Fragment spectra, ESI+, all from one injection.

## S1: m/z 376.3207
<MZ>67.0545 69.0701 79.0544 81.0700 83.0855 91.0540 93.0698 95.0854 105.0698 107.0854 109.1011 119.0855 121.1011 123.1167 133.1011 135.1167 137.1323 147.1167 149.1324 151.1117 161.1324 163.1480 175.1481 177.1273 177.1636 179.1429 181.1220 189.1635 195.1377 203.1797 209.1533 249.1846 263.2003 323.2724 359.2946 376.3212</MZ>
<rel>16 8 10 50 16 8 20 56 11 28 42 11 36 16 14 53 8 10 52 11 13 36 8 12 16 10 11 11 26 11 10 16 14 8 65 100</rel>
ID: Composition C24H42NO2+; not identified further. Class: Steroids and steroid derivatives. Observed at 310 s.
Peaks: 67.0545 C5H7+; 69.0701 C5H9+; 79.0544 C6H7+; 81.0700 C6H9+; 83.0855 C6H11+; 91.0540 C7H7+; 93.0698 C7H9+; 95.0854 C7H11+; 105.0698 C8H9+; 107.0854 C8H11+; 109.1011 C8H13+; 119.0855 C9H11+; 121.1011 C9H13+; 123.1167 C9H15+; 133.1011 C10H13+; 135.1167 C10H15+; 137.1323 C10H17+; 147.1167 C11H15+; 149.1324 C11H17+; 151.1117 C10H15O+; 161.1324 C12H17+; 163.1480 C12H19+; 175.1481 C13H19+; 177.1273 C12H17O+ (C12H25NO lost); 177.1636 C13H21+ (C11H21NO2 lost); 179.1429 C12H19O+ (C12H23NO lost); 181.1220 C11H17O2+ (C13H25N lost); 189.1635 C14H21+ (C10H21NO2 lost); 195.1377 C12H19O2+ (C12H23N lost); 203.1797 C15H23+ (C9H19NO2 lost); 209.1533 C13H21O2+ (C11H21N lost); 249.1846 C16H25O2+ (C8H17N lost); 263.2003 C17H27O2+ (C7H15N lost); 323.2724 C24H35+ (2 H2O + NH3 lost); 359.2946 C24H39O2+ (NH3 lost); 376.3212 C24H42NO2+ precursor

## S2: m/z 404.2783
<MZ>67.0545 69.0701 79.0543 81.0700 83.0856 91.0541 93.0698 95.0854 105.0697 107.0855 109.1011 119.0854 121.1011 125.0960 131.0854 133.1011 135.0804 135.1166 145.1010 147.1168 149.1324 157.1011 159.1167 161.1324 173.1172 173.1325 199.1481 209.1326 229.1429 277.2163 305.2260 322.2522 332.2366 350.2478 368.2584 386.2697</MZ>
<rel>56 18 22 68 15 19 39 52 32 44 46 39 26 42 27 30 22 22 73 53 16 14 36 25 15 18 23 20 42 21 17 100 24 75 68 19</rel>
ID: Composition C24H38NO4+; not identified further. Observed at 310 s.
Peaks: 67.0545 C5H7+; 69.0701 C5H9+; 79.0543 C6H7+; 81.0700 C6H9+; 83.0856 C6H11+; 91.0541 C7H7+; 93.0698 C7H9+; 95.0854 C7H11+; 105.0697 C8H9+; 107.0855 C8H11+; 109.1011 C8H13+; 119.0854 C9H11+; 121.1011 C9H13+; 125.0960 C8H13O+; 131.0854 C10H11+; 133.1011 C10H13+; 135.0804 C9H11O+; 135.1166 C10H15+; 145.1010 C11H13+; 147.1168 C11H15+; 149.1324 C11H17+; 157.1011 C12H13+; 159.1167 C12H15+; 161.1324 C12H17+; 173.1172 C9H17O3+; 173.1325 C13H17+; 199.1481 C15H19+; 209.1326 C16H17+ (C8H21NO4 lost); 229.1429 C12H21O4+ (C12H17N lost); 277.2163 C18H29O2+ (C6H9NO2 lost); 305.2260 C23H29+ (CH9NO4 lost); 322.2522 C23H32N+ (CH6O4 lost); 332.2366 C24H30N+ (H8O4 lost); 350.2478 C24H32NO+ (3 H2O lost); 368.2584 C24H34NO2+ (2 H2O lost); 386.2697 C24H36NO3+ (H2O lost)

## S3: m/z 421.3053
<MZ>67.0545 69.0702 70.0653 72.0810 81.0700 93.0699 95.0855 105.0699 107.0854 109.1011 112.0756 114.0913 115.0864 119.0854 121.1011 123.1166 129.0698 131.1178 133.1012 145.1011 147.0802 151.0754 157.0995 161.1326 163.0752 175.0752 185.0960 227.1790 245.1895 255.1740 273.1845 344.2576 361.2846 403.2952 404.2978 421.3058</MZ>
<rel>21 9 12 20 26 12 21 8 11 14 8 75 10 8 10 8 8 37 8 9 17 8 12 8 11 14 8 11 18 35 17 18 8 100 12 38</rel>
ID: C24H41N2O4+; most likely C24H40N2O4 as [M+H]+. No structure assigned. Observed at 311 s.
Peaks: 67.0545 C5H7+; 69.0702 C5H9+; 70.0653 C4H8N+; 72.0810 C4H10N+; 81.0700 C6H9+; 93.0699 C7H9+; 95.0855 C7H11+; 105.0699 C8H9+; 107.0854 C8H11+; 109.1011 C8H13+; 112.0756 C6H10NO+; 114.0913 C6H12NO+; 115.0864 C5H11N2O+; 119.0854 C9H11+; 121.1011 C9H13+; 123.1166 C9H15+; 129.0698 C10H9+; 131.1178 C6H15N2O+; 133.1012 C10H13+; 145.1011 C11H13+; 147.0802 C10H11O+; 151.0754 C9H11O2+; 161.1326 C12H17+; 163.0752 C10H11O2+; 175.0752 C11H11O2+; 185.0960 C13H13O+; 227.1790 C17H23+ (C7H18N2O4 lost); 245.1895 C17H25O+ (C7H16N2O3 lost); 273.1845 C18H25O2+ (C6H16N2O2 lost); 344.2576 C22H34NO2+ (C2H7NO2 lost); 361.2846 C22H37N2O2+ (C2H4O2 lost); 403.2952 C24H39N2O3+ (H2O lost); 421.3058 C24H41N2O4+ precursor

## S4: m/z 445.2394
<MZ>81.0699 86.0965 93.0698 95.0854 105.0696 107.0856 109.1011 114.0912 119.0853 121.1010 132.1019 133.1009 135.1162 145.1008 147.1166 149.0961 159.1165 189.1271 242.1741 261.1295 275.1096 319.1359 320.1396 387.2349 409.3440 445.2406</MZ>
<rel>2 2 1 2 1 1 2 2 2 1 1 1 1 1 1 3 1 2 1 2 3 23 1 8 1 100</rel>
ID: C20H38NaO9+; most likely C20H38O9 as [M+Na]+. No structure assigned. Observed at 311 s.
Chance of each structure for C20H38O9 [M+Na]+: CCCCCCCC(=O)OCCOCCOCCOCCOCCOCC(=O)O (45%); CCCCC(CC)C(=O)OCCOCCOCCOCCOCCOCC(=O)O (26%); none of these (29%)
Peaks: 81.0699 C6H9+; 93.0698 C7H9+; 95.0854 C7H11+; 105.0696 C8H9+; 107.0856 C8H11+; 109.1011 C8H13+; 119.0853 C9H11+; 121.1010 C9H13+; 133.1009 C10H13+; 135.1162 C10H15+; 145.1008 C11H13+; 147.1166 C11H15+; 149.0961 C10H13O+; 159.1165 C12H15+; 189.1271 C13H17O+; 261.1295 C10H22NaO6+ (C10H16O3 lost); 275.1096 C10H20NaO7+ (C10H18O2 lost); 319.1359 C12H24NaO8+ (C8H14O lost); 387.2349 C18H36NaO7+ (C2H2O2 lost); 445.2406 C20H38NaO9+ precursor

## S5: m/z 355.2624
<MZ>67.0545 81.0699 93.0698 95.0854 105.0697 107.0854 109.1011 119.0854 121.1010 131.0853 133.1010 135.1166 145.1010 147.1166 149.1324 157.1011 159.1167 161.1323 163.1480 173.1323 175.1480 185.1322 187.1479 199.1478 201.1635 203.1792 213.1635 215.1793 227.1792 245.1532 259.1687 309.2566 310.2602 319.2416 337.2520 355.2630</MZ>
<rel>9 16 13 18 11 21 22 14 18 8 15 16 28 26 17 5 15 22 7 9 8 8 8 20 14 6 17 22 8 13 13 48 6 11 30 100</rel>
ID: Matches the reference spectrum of 12-Ketolithocholic acid. Formula C24H38O4, ion [M+H-2H2O]+, structure C1CC2CC(O)CCC2(C)C2CC(=O)C3(C)C(C(C)CCC(=O)O)CCC3C12. No standard was run, so an isomer is possible. Class: Steroids and steroid derivatives. Observed at 311 s.
Peaks: 95.0854 C7H11+; 105.0697 C8H9+; 107.0854 C8H11+; 109.1011 C8H13+; 119.0854 C9H11+; 121.1010 C9H13+; 131.0853 C10H11+; 133.1010 C10H13+; 135.1166 C10H15+; 145.1010 C11H13+; 147.1166 C11H15+; 149.1324 C11H17+; 157.1011 C12H13+ (C12H22O2 lost); 159.1167 C12H15+ (C12H20O2 lost); 161.1323 C12H17+ (C12H18O2 lost); 163.1480 C12H19+ (C12H16O2 lost); 173.1323 C13H17+ (C11H18O2 lost); 175.1480 C13H19+ (C11H16O2 lost); 185.1322 C14H17+ (C10H18O2 lost); 187.1479 C14H19+ (C10H16O2 lost); 199.1478 C15H19+ (C9H16O2 lost); 201.1635 C15H21+ (C9H14O2 lost); 203.1792 C15H23+ (C9H12O2 lost); 213.1635 C16H21+ (C8H14O2 lost); 215.1793 C16H23+ (C8H12O2 lost); 227.1792 C17H23+ (C7H12O2 lost); 245.1532 C16H21O2+ (C8H14 lost); 259.1687 C17H23O2+ (C7H12 lost); 309.2566 C23H33+ (CH2O2 lost); 319.2416 C24H31+ (2 H2O lost); 337.2520 C24H33O+ (H2O lost); 355.2630 C24H35O2+ precursor

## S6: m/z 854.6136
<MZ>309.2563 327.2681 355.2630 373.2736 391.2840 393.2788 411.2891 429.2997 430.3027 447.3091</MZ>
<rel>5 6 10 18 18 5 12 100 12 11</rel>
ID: No annotation. Observed at 313 s.

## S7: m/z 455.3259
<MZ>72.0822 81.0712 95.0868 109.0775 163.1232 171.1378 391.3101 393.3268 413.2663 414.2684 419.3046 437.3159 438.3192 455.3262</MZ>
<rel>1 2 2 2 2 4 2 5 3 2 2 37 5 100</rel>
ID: Composition C28H43N2O3+; not identified further. Observed at 313 s.
Peaks: 163.1232 C10H15N2+; 171.1378 C10H19O2+; 391.3101 C27H39N2+ (CH2O2 + H2O lost); 393.3268 C27H41N2+ (CH2O3 lost); 419.3046 C28H39N2O+ (2 H2O lost); 437.3159 C28H41N2O2+ (H2O lost); 455.3262 C28H43N2O3+ precursor

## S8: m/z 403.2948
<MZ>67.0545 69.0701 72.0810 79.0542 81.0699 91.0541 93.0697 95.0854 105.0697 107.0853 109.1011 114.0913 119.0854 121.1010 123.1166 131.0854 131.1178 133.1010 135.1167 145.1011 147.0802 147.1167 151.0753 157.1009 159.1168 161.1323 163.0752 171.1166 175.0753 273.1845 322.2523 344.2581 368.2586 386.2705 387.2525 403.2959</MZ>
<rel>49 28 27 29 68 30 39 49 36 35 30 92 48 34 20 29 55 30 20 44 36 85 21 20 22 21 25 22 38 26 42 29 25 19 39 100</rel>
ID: Best ion formula, uncertain: C24H39N2O3+. May be an in-source fragment of S3. Observed at 313 s.
Peaks: 67.0545 C5H7+; 69.0701 C5H9+; 72.0810 C4H10N+; 79.0542 C6H7+; 81.0699 C6H9+; 91.0541 C7H7+; 93.0697 C7H9+; 95.0854 C7H11+; 105.0697 C8H9+; 107.0853 C8H11+; 109.1011 C8H13+; 114.0913 C6H12NO+; 119.0854 C9H11+; 121.1010 C9H13+; 123.1166 C9H15+; 131.0854 C10H11+; 131.1178 C6H15N2O+; 133.1010 C10H13+; 135.1167 C10H15+; 145.1011 C11H13+; 147.0802 C10H11O+; 147.1167 C11H15+; 151.0753 C9H11O2+; 157.1009 C12H13+; 159.1168 C12H15+; 161.1323 C12H17+; 163.0752 C10H11O2+; 171.1166 C13H15+; 175.0753 C11H11O2+; 273.1845 C18H25O2+ (C6H14N2O lost); 322.2523 C23H32N+ (CH7NO3 lost); 344.2581 C22H34NO2+ (C2H5NO lost); 368.2586 C24H34NO2+ (H2O + NH3 lost); 386.2705 C24H36NO3+ (NH3 lost); 403.2959 C24H39N2O3+ precursor

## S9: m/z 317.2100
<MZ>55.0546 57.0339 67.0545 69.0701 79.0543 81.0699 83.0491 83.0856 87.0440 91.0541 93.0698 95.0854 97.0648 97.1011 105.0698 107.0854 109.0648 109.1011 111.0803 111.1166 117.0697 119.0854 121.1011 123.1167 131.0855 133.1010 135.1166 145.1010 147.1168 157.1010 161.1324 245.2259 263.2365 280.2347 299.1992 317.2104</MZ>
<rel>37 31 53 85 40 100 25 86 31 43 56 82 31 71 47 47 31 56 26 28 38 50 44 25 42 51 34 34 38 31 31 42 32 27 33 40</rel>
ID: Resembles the [M+H-H2O]+ spectrum of FA 20:4;O (m/z 303.2319); the precursor differs by +O -H2. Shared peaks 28, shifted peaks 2. That gives C20H29O3+. The formula is firmer than the structure. Observed at 315 s.
Peaks: 55.0546 C4H7+; 67.0545 C5H7+; 69.0701 C5H9+; 79.0543 C6H7+; 81.0699 C6H9+; 83.0491 C5H7O+; 83.0856 C6H11+; 91.0541 C7H7+; 93.0698 C7H9+; 95.0854 C7H11+; 97.0648 C6H9O+; 105.0698 C8H9+; 107.0854 C8H11+; 109.0648 C7H9O+; 109.1011 C8H13+; 117.0697 C9H9+; 119.0854 C9H11+ (C11H18O3 lost); 121.1011 C9H13+ (C11H16O3 lost); 123.1167 C9H15+ (C11H14O3 lost); 131.0855 C10H11+ (C10H18O3 lost); 133.1010 C10H13+ (C10H16O3 lost); 135.1166 C10H15+ (C10H14O3 lost); 145.1010 C11H13+ (C9H16O3 lost); 147.1168 C11H15+ (C9H14O3 lost); 157.1010 C12H13+ (C8H16O3 lost); 161.1324 C12H17+ (C8H12O3 lost); 299.1992 C20H27O2+ (H2O lost); 317.2104 C20H29O3+ precursor

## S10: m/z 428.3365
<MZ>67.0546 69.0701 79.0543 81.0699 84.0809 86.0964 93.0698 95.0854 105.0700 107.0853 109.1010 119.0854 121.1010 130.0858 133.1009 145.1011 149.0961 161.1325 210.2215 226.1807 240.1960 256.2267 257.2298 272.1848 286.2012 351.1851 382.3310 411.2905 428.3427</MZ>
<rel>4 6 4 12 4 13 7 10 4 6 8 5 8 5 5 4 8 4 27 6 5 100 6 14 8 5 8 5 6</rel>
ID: Best ion formula, uncertain: C24H46NO5+. Observed at 316 s.
Peaks: 67.0546 C5H7+; 69.0701 C5H9+; 79.0543 C6H7+; 81.0699 C6H9+; 84.0809 C5H10N+; 86.0964 C5H12N+; 93.0698 C7H9+; 95.0854 C7H11+; 105.0700 C8H9+; 107.0853 C8H11+; 109.1010 C8H13+; 119.0854 C9H11+; 121.1010 C9H13+; 130.0858 C6H12NO2+; 133.1009 C10H13+; 145.1011 C11H13+; 149.0961 C10H13O+; 161.1325 C12H17+; 210.2215 C14H28N+; 226.1807 C13H24NO2+; 240.1960 C14H26NO2+ (C10H20O3 lost); 256.2267 C15H30NO2+ (C9H16O3 lost); 272.1848 C14H26NO4+ (C10H20O lost); 286.2012 C15H28NO4+ (C9H18O lost); 382.3310 C23H44NO3+ (CH2O2 lost)

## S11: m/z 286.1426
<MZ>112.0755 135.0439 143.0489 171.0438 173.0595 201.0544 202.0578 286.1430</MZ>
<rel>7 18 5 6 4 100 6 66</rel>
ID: [M+H]+ of Piperine (C17H19NO3); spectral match. O=C(C=CC=Cc1ccc2c(c1)OCO2)N1CCCCC1. Class: Alkaloids and derivatives. Observed at 316 s.
Peaks: 112.0755 C6H10NO+ from *C(=O)N1CCCCC1; 135.0439 C8H7O2+ (C9H13NO lost); 143.0489 C10H7O+ (C7H13NO2 lost); 171.0438 C11H7O2+ (C6H13NO lost); 173.0595 C11H9O2+ from *C=CC=Cc1ccc2c(c1)OCO2; 201.0544 C12H9O3+ from *C(=O)C=CC=Cc1ccc2c(c1)OCO2; 286.1430 C17H20NO3+ precursor

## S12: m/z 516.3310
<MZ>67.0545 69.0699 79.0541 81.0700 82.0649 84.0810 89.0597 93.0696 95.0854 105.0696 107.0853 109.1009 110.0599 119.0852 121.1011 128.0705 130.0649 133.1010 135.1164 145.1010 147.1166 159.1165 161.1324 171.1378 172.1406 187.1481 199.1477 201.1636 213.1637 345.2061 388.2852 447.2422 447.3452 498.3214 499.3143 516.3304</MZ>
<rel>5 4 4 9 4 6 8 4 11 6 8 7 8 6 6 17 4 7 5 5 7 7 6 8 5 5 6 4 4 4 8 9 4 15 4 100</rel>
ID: Best ion formula, uncertain: C30H46NO6+. Observed at 316 s.
Peaks: 67.0545 C5H7+; 69.0699 C5H9+; 79.0541 C6H7+; 81.0700 C6H9+; 82.0649 C5H8N+; 84.0810 C5H10N+; 93.0696 C7H9+; 95.0854 C7H11+; 105.0696 C8H9+; 107.0853 C8H11+; 109.1009 C8H13+; 110.0599 C6H8NO+; 119.0852 C9H11+; 121.1011 C9H13+; 128.0705 C6H10NO2+; 130.0649 C9H8N+; 133.1010 C10H13+; 135.1164 C10H15+; 145.1010 C11H13+; 147.1166 C11H15+; 159.1165 C12H15+; 161.1324 C12H17+; 171.1378 C10H19O2+; 187.1481 C14H19+; 199.1477 C15H19+; 201.1636 C15H21+; 213.1637 C16H21+; 345.2061 C21H29O4+ (C9H17NO2 lost); 388.2852 C24H38NO3+ (C6H8O3 lost); 498.3214 C30H44NO5+ (H2O lost); 516.3304 C30H46NO6+ precursor

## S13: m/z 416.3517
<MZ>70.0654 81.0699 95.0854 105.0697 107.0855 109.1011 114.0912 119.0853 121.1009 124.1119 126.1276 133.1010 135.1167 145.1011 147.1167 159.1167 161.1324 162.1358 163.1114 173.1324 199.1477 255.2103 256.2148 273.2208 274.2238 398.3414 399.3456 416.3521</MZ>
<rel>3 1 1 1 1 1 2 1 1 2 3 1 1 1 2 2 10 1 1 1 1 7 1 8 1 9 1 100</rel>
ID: C27H45NO2, seen as [M+H]+. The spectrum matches Tomatidine, CC1CCC2(NC1)OC1CC3C4CCC5CC(O)CCC5(C)C4CCC3(C)C1C2C (MSI level 2). (Steroids and steroid derivatives). Observed at 318 s.
Peaks: 70.0654 C4H8N+; 107.0855 C8H11+; 114.0912 C6H12NO+; 124.1119 C8H14N+; 126.1276 C8H16N+; 135.1167 C10H15+; 145.1011 C11H13+; 147.1167 C11H15+; 159.1167 C12H15+; 161.1324 C12H17+; 255.2103 C19H27+ (C8H19NO2 lost); 273.2208 C19H29O+ (C8H17NO lost); 398.3414 C27H44NO+ (H2O lost); 416.3521 C27H46NO2+ precursor

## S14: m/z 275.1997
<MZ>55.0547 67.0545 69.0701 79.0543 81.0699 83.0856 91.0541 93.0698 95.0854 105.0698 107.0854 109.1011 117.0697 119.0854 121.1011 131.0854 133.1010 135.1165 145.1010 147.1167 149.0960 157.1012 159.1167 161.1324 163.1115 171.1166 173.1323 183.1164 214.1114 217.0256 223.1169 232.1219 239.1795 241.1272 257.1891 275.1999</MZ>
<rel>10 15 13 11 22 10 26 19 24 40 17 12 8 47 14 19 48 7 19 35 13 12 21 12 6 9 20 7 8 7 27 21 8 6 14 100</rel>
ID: Composition C18H27O2+; not identified further. Class: Fatty Acyls. Observed at 318 s.
Peaks: 55.0547 C4H7+; 67.0545 C5H7+; 69.0701 C5H9+; 79.0543 C6H7+ (C12H20O2 lost); 81.0699 C6H9+ (C12H18O2 lost); 83.0856 C6H11+ (C12H16O2 lost); 91.0541 C7H7+ (C11H20O2 lost); 93.0698 C7H9+ (C11H18O2 lost); 95.0854 C7H11+ (C11H16O2 lost); 105.0698 C8H9+ (C10H18O2 lost); 107.0854 C8H11+ (C10H16O2 lost); 109.1011 C8H13+ (C10H14O2 lost); 117.0697 C9H9+ (C9H18O2 lost); 119.0854 C9H11+ (C9H16O2 lost); 121.1011 C9H13+ (C9H14O2 lost); 131.0854 C10H11+ (C8H16O2 lost); 133.1010 C10H13+ (C8H14O2 lost); 135.1165 C10H15+ (C8H12O2 lost); 145.1010 C11H13+ (C7H14O2 lost); 147.1167 C11H15+ (C7H12O2 lost); 149.0960 C10H13O+ (C8H14O lost); 157.1012 C12H13+ (C6H14O2 lost); 159.1167 C12H15+ (C6H12O2 lost); 161.1324 C12H17+ (C6H10O2 lost); 163.1115 C11H15O+ (C7H12O lost); 171.1166 C13H15+ (C5H12O2 lost); 173.1323 C13H17+ (C5H10O2 lost); 239.1795 C18H23+ (2 H2O lost); 257.1891 C18H25O+ (H2O lost); 275.1999 C18H27O2+ precursor

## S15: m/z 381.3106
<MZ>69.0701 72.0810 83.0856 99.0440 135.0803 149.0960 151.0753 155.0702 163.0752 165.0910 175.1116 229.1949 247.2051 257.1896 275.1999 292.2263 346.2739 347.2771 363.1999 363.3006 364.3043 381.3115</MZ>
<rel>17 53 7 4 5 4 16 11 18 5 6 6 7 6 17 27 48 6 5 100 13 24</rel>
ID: C22H41N2O3+; most likely C22H40N2O3 as [M+H]+. No structure assigned. Observed at 319 s.
Peaks: 69.0701 C5H9+; 72.0810 C4H10N+; 83.0856 C6H11+; 99.0440 C5H7O2+; 135.0803 C9H11O+; 149.0960 C10H13O+; 151.0753 C9H11O2+; 155.0702 C8H11O3+; 163.0752 C10H11O2+; 165.0910 C10H13O2+; 175.1116 C12H15O+; 247.2051 C17H27O+ (C5H14N2O2 lost); 292.2263 C18H30NO2+ (C4H11NO lost); 346.2739 C22H36NO2+ (H2O + NH3 lost); 363.3006 C22H39N2O2+ (H2O lost); 381.3115 C22H41N2O3+ precursor

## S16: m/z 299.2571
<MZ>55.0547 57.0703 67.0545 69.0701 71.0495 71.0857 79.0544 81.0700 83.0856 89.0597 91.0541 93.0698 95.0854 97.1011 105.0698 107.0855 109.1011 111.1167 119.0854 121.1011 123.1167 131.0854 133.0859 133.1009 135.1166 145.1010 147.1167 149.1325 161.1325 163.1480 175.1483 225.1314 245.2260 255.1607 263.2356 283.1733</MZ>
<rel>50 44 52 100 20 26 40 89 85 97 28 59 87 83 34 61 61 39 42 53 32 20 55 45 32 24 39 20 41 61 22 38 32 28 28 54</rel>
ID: Composition C18H35O3+; not identified further. Observed at 319 s.
Peaks: 55.0547 C4H7+; 57.0703 C4H9+; 67.0545 C5H7+; 69.0701 C5H9+; 71.0495 C4H7O+; 71.0857 C5H11+; 79.0544 C6H7+; 81.0700 C6H9+; 83.0856 C6H11+; 91.0541 C7H7+; 93.0698 C7H9+; 95.0854 C7H11+; 97.1011 C7H13+; 105.0698 C8H9+ (C10H26O3 lost); 107.0855 C8H11+ (C10H24O3 lost); 109.1011 C8H13+ (C10H22O3 lost); 111.1167 C8H15+ (C10H20O3 lost); 119.0854 C9H11+ (C9H24O3 lost); 121.1011 C9H13+ (C9H22O3 lost); 123.1167 C9H15+ (C9H20O3 lost); 131.0854 C10H11+ (C8H24O3 lost); 133.1009 C10H13+ (C8H22O3 lost); 135.1166 C10H15+ (C8H20O3 lost); 145.1010 C11H13+ (C7H22O3 lost); 147.1167 C11H15+ (C7H20O3 lost); 149.1325 C11H17+ (C7H18O3 lost); 161.1325 C12H17+ (C6H18O3 lost); 163.1480 C12H19+ (C6H16O3 lost); 245.2260 C18H29+ (3 H2O lost); 263.2356 C18H31O+ (2 H2O lost)

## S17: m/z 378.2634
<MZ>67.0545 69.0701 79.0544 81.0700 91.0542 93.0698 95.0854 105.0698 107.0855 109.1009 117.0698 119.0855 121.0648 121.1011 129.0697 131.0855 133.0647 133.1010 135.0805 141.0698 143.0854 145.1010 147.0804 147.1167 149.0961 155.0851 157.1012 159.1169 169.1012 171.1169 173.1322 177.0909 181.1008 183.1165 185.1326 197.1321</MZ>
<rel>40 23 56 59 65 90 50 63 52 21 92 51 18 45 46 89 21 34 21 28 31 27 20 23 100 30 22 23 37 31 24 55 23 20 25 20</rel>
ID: Composition C22H36NO4+; not identified further. Observed at 320 s.
Peaks: 67.0545 C5H7+; 69.0701 C5H9+; 79.0544 C6H7+; 81.0700 C6H9+; 91.0542 C7H7+; 93.0698 C7H9+; 95.0854 C7H11+; 105.0698 C8H9+; 107.0855 C8H11+; 109.1009 C8H13+; 117.0698 C9H9+; 119.0855 C9H11+; 121.0648 C8H9O+; 121.1011 C9H13+; 129.0697 C10H9+; 131.0855 C10H11+; 133.0647 C9H9O+; 133.1010 C10H13+; 135.0805 C9H11O+; 141.0698 C11H9+; 143.0854 C11H11+; 145.1010 C11H13+; 147.0804 C10H11O+; 147.1167 C11H15+; 149.0961 C10H13O+; 155.0851 C12H11+; 157.1012 C12H13+; 159.1169 C12H15+; 169.1012 C13H13+; 171.1169 C13H15+; 173.1322 C13H17+; 177.0909 C11H13O2+; 181.1008 C14H13+ (C8H23NO4 lost); 183.1165 C14H15+ (C8H21NO4 lost); 185.1326 C14H17+ (C8H19NO4 lost); 197.1321 C15H17+ (C7H19NO4 lost)

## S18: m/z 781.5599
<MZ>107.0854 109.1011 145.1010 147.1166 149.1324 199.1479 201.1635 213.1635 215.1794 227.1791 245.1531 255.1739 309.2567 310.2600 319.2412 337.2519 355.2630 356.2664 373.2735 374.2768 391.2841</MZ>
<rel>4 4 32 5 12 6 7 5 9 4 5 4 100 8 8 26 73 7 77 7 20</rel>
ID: Composition C48H77O8+; not identified further. Class: Steroids and steroid derivatives. Observed at 321 s.
Peaks: 107.0854 C8H11+; 109.1011 C8H13+; 145.1010 C11H13+; 147.1166 C11H15+; 149.1324 C11H17+; 199.1479 C15H19+; 201.1635 C15H21+; 213.1635 C16H21+; 215.1794 C16H23+; 227.1791 C17H23+; 245.1531 C16H21O2+; 255.1739 C18H23O+; 309.2567 C23H33+; 319.2412 C24H31+; 337.2519 C24H33O+; 355.2630 C24H35O2+; 373.2735 C24H37O3+; 391.2841 C24H39O4+

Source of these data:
Organism or sample type: Homo sapiens
Instrument: Q Exactive
Study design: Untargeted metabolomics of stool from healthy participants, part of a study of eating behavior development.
Clinical group: healthy
Material: stool
Extract: ethanol-water (9:1)
Method: C18 RP-UHPLC, Q Exactive, positive mode
Project: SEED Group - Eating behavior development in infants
